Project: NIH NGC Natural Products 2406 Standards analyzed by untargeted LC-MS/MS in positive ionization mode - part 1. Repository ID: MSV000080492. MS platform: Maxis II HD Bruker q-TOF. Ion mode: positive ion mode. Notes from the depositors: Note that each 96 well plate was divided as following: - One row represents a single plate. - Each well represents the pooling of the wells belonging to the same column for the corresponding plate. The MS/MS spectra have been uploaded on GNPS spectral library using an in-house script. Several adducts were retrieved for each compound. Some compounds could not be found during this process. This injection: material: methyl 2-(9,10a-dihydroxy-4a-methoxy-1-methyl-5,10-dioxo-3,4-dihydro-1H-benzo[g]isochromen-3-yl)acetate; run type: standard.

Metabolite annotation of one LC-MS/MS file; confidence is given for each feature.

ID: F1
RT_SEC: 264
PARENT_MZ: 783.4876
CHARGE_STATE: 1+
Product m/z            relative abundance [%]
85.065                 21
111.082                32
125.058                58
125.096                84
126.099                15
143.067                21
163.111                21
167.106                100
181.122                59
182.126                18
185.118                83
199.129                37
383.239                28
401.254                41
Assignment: Likely formula C42H70O13 ([M+H]+, ion C42H71O13+). Confidence 0.91.
Peak formulas, by exact mass: 85.065 C5H9O+ | 111.082 C7H11O+ | 125.058 C7H9O2+ | 125.096 C8H13O+ | 163.111 C11H15O+ | 167.106 C10H15O2+ | 181.122 C11H17O2+ | 185.118 C10H17O3+ | 401.254 C21H37O7+
Candidates for C42H70O13 [M+H]+, with the chance of each: 0.45 CCC(O)CC1CCC(C(C)C(=O)OC(C)CC2CCC(C(C)C(=O)OC(CC)CC3CCC(C(C)C(=O)OC(C)CC4CCC(C(C)C(=O)O)O4)O3)O2)O1 | 0.12 CCC(O)CC1CCC(C(C)C(=O)OC(CC)CC2CCC(C(C)C(=O)OC(C)CC3CCC(C(C)C(=O)OC(C)CC4CCC(C(C)C(=O)O)O4)O3)O2)O1 | 0.43 none of these

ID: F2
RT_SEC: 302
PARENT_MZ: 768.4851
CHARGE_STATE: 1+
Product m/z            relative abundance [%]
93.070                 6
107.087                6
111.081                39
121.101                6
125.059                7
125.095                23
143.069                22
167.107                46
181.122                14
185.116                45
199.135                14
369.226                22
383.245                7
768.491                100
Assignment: The ion is C41H70NO12+. Confidence 1.00.
Peak formulas, by exact mass: 93.070 C7H9+ | 107.087 C8H11+ | 111.081 C7H11O+ | 121.101 C9H13+ | 125.059 C7H9O2+ | 125.095 C8H13O+ | 143.069 C7H11O3+ | 167.107 C10H15O2+ | 181.122 C11H17O2+ | 185.116 C10H17O3+ | 768.491 C41H70NO12+ (precursor)

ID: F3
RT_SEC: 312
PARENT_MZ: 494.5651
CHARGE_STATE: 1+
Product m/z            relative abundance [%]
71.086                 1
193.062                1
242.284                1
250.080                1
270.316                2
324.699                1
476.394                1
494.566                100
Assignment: The ion is C34H72N+. Confidence 0.90.
Peak formulas, by exact mass: 71.086 C5H11+ | 242.284 C16H36N+ | 270.316 C18H40N+ | 494.566 C34H72N+ (precursor)

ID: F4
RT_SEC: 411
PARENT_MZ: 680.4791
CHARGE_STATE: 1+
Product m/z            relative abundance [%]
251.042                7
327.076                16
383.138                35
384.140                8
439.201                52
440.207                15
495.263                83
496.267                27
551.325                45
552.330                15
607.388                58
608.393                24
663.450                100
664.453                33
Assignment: The ion is C42H67NO4P+. Likely class: Organic phosphoric acids and derivatives. Confidence 0.94.
Peak formulas, by exact mass: 327.076 C18H16O4P+ | 383.138 C22H24O4P+ | 439.201 C26H32O4P+ | 495.263 C30H40O4P+ | 551.325 C34H48O4P+ | 607.388 C38H56O4P+ | 663.450 C42H64O4P+
